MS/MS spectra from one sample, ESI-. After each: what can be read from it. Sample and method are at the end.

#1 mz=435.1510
59.0138 14 C2H3O2- / 71.0137 8 C3H3O2- / 85.0294 8 C4H5O2- / 109.0659 18 C7H9O- / 113.0244 16 C5H5O3- / 127.0764 100 C7H11O2- / 171.0662 7 C8H11O4- / 281.0870 4 / 403.1249 5 C17H23O11- (loss of CH4O) / 435.1504 95 C18H27O12- precursor
Ion C18H27O12-, likely [M-H]- of C18H28O12; structure open. Energy setting: 27.5.

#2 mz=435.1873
57.0345 81 C3H5O- / 59.0138 100 C2H3O2- / 81.0346 3 / 99.0451 88 C5H7O2- / 101.0244 22 C4H5O3- / 125.0242 27 C6H5O3- / 167.0352 9 C8H7O4- / 249.1341 7 C11H21O6- (loss of C8H10O5) / 273.0765 8 / 435.1834 5 C19H31O11- precursor
Ion formula C19H31O11-; adduct and structure open. Energy setting: 27.5.

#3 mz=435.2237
57.0345 100 C3H5O- / 59.0138 79 C2H3O2- / 71.0138 11 C3H3O2- / 99.0451 87 C5H7O2- / 101.0244 40 C4H5O3- / 113.0245 10 C5H5O3- / 125.0243 34 C6H5O3- / 291.1810 17 C14H27O6- (loss of C6H8O4) / 333.1924 10 C16H29O7- (loss of C4H6O3) / 435.2247 25 C20H35O10- precursor
Ion formula C20H35O10-; adduct and structure open. Likely class: Saccharolipids. Energy setting: 27.5.

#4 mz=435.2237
57.0345 100 C3H5O- / 59.0138 90 C2H3O2- / 71.0138 10 C3H3O2- / 99.0451 98 C5H7O2- / 101.0244 37 C4H5O3- / 113.0245 8 C5H5O3- / 125.0243 40 C6H5O3- / 291.1819 17 C14H27O6- (loss of C6H8O4) / 333.1914 10 C16H29O7- (loss of C4H6O3) / 435.2244 19 C20H35O10- precursor
Ion formula C20H35O10-; adduct and structure open. Likely class: Saccharolipids. Energy setting: 27.5.

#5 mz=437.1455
93.0346 5 C6H5O- / 109.0295 14 C6H5O2- / 121.0293 7 C7H5O2- / 123.0451 19 C7H7O2- / 149.0244 12 C8H5O3- / 150.0322 12 C8H6O3-• / 151.0400 100 C8H7O3- / 163.0400 5 C9H7O3- / 257.0821 83 C15H13O4- (loss of C6H12O6) / 275.0924 11 C15H15O5- (loss of C6H10O5)
Ion C21H25O10-, likely [M-H]- of C21H26O10; structure open. Energy setting: 27.5.

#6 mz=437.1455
93.0346 5 C6H5O- / 109.0295 14 C6H5O2- / 121.0293 7 C7H5O2- / 123.0451 19 C7H7O2- / 149.0244 12 C8H5O3- / 150.0322 12 C8H6O3-• / 151.0400 100 C8H7O3- / 163.0400 5 C9H7O3- / 257.0821 83 C15H13O4- (loss of C6H12O6) / 275.0924 11 C15H15O5- (loss of C6H10O5)
Ion C21H25O10-, likely [M-H]- of C21H26O10; structure open. Energy setting: 27.5.

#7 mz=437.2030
59.0138 60 C2H3O2- / 71.0137 22 C3H3O2- / 73.0294 19 C3H5O2- / 85.0293 15 C4H5O2- / 101.0243 35 C4H5O3- / 113.0244 15 C5H5O3- / 161.0458 12 C6H9O5- / 263.1506 22 C12H23O6- (loss of C7H10O5) / 395.1916 25 C17H31O10- (loss of C2H2O) / 437.2017 100 C19H33O11- precursor
Ion formula C19H33O11-; adduct and structure open. Likely class: Fatty Acyls. Energy setting: 27.5.

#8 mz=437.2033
59.0138 66 C2H3O2- / 71.0138 44 C3H3O2- / 73.0294 15 C3H5O2- / 89.0244 100 C3H5O3- / 99.0088 32 C4H3O3- / 101.0244 34 C4H5O3- / 113.0245 17 C5H5O3- / 149.0455 30 C5H9O5- / 191.0562 12 C7H11O6- / 437.2036 100 C19H33O11- precursor
Ion formula C19H33O11-; adduct and structure open. Energy setting: 27.5.

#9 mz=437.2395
59.0138 49 C2H3O2- / 71.0137 9 C3H3O2- / 73.0294 5 C3H5O2- / 83.0138 3 C4H3O2- / 85.0294 7 C4H5O2- / 101.0243 15 C4H5O3- / 113.0243 6 C5H5O3- / 215.1654 2 C12H23O3- / 419.2284 3 / 437.2397 100 C20H37O10- precursor
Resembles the [M+CH3COO]- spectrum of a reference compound (CC(O)C=CC1C(C)C(OC2OC(CO)C(O)C(O)C2O)C(O)CC1(C)C, m/z 449.2392); the precursor differs by -C. Formula C18H34O8, [M+CH3COO]-. The formula is firmer than the structure. Energy setting: 27.5.

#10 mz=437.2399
59.0138 22 C2H3O2- / 71.0138 27 C3H3O2- / 73.0294 19 C3H5O2- / 83.0137 7 C4H3O2- / 85.0295 20 C4H5O2- / 89.0243 7 C3H5O3- / 101.0244 45 C4H5O3- / 113.0245 17 C5H5O3- / 305.1977 19 C15H29O6- (loss of C5H8O4) / 437.2397 100 C20H37O10- precursor
Ion C20H37O10-, likely [M-H]- of C20H38O10; structure open. Likely class: Fatty Acyls. Energy setting: 27.5.

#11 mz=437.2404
59.0138 33 C2H3O2- / 71.0137 28 C3H3O2- / 73.0294 22 C3H5O2- / 83.0137 7 C4H3O2- / 85.0295 24 C4H5O2- / 101.0243 43 C4H5O3- / 113.0245 18 C5H5O3- / 262.7131 6 / 305.1974 22 C15H29O6- (loss of C5H8O4) / 437.2396 100 C20H37O10- precursor
Ion C20H37O10-, likely [M-H]- of C20H38O10; structure open. Likely class: Fatty Acyls. Energy setting: 27.5.

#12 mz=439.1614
57.0345 99 C3H5O- / 59.0138 92 C2H3O2- / 71.0138 20 C3H3O2- / 73.0291 5 C3H5O2- / 99.0452 100 C5H7O2- / 101.0244 26 C4H5O3- / 125.0245 34 C6H5O3- / 161.0457 7 C6H9O5- / 337.1283 11 / 439.1606 7 C21H27O10- precursor
Ion C21H27O10-, likely [M-H]- of C21H28O10; structure open. Energy setting: 27.5.
Possible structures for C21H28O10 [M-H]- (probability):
  CC(O)(CC(=O)O)CC(=O)OCC1OC(OCC=Cc2ccccc2)C(O)C(O)C1O (in silico) 0.08
  Longumoside B, CC(CC(=O)O)(CC(=O)O)OCC1OC(OCC=Cc2ccccc2)C(O)C(O)C1O 0.07
  not listed 0.85

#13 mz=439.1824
59.0138 32 C2H3O2- / 71.0137 22 C3H3O2- / 73.0294 5 C3H5O2- / 89.0243 55 C3H5O3- / 99.0086 10 C4H3O3- / 101.0245 21 C4H5O3- / 113.0245 12 C5H5O3- / 119.0347 11 C4H7O4- / 149.0456 9 C5H9O5- / 379.1611 100 C16H27O10- (loss of C2H4O2)
Ion formula C18H31O12-; adduct and structure open. Energy setting: 27.5.

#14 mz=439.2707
59.0138 22 C2H3O2- / 71.0137 16 C3H3O2- / 73.0294 14 C3H5O2- / 85.0294 8 C4H5O2- / 113.0243 12 C5H5O3- / 277.2173 100 C18H29O2- (loss of C6H10O5) / 291.2334 37 C19H31O2- (loss of C5H8O5) / 319.2283 18 C20H31O3- (loss of C4H8O4) / 331.2289 8 C21H31O3- (loss of C3H8O4) / 421.1003 12
Ion C24H39O7-, likely [M-H]- of C24H40O7; structure open. Energy setting: 27.5.

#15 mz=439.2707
59.0138 25 C2H3O2- / 71.0137 19 C3H3O2- / 73.0293 5 C3H5O2- / 85.0293 5 C4H5O2- / 113.0244 14 C5H5O3- / 273.2227 5 C19H29O- (loss of C5H10O6) / 277.2175 100 C18H29O2- (loss of C6H10O5) / 291.2339 32 C19H31O2- (loss of C5H8O5) / 301.2173 4 C20H29O2- (loss of C4H10O5) / 319.2263 16
Ion C24H39O7-, likely [M-H]- of C24H40O7; structure open. Energy setting: 27.5.

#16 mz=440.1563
57.0345 100 C3H5O- / 59.0138 53 C2H3O2- / 71.0138 20 C3H3O2- / 89.0245 17 C3H5O3- / 99.0451 87 C5H7O2- / 101.0243 39 C4H5O3- / 113.0245 25 C5H5O3- / 125.0244 43 C6H5O3- / 161.0456 10 C6H9O5- / 440.1514 13
Ion C20H26NO10-, likely [M-H]- of C20H27NO10; structure open. Energy setting: 27.5.

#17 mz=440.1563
57.0345 100 C3H5O- / 59.0138 53 C2H3O2- / 71.0138 20 C3H3O2- / 89.0245 17 C3H5O3- / 99.0451 87 C5H7O2- / 101.0243 39 C4H5O3- / 113.0245 25 C5H5O3- / 125.0244 43 C6H5O3- / 161.0456 10 C6H9O5- / 440.1514 13
Ion C20H26NO10-, likely [M-H]- of C20H27NO10; structure open. Energy setting: 27.5.

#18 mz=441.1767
57.0345 55 C3H5O- / 59.0138 100 C2H3O2- / 71.0138 11 C3H3O2- / 89.0244 7 C3H5O3- / 99.0452 60 C5H7O2- / 101.0244 26 C4H5O3- / 113.0244 9 C5H5O3- / 125.0244 23 C6H5O3- / 405.1775 14 / 441.1756 10 C21H29O10- precursor
Ion C21H29O10-, likely [M-H]- of C21H30O10; structure open. Energy setting: 27.5.
Possible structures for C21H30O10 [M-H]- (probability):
  CC(O)(CC(=O)O)CC(=O)OCC1OC(OCCCc2ccccc2)C(O)C(O)C1O (in silico) 0.11
  not listed 0.89

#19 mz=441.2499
59.0138 100 C2H3O2- / 289.1824 2 / 307.1922 7 C18H27O4- (loss of C5H10O4)
Ion formula C23H37O8-; adduct and structure open. Energy setting: 27.5.

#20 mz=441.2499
59.0138 100 C2H3O2- / 289.1805 3 / 307.1915 7 C18H27O4- (loss of C5H10O4)
Ion formula C23H37O8-; adduct and structure open. Energy setting: 27.5.

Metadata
Source given for the study: Astragalus membranaceus
Instrument: Q Exactive
Title: Reference metabolome of Astragalus membranaceus, several tissues, redundant spectra removed
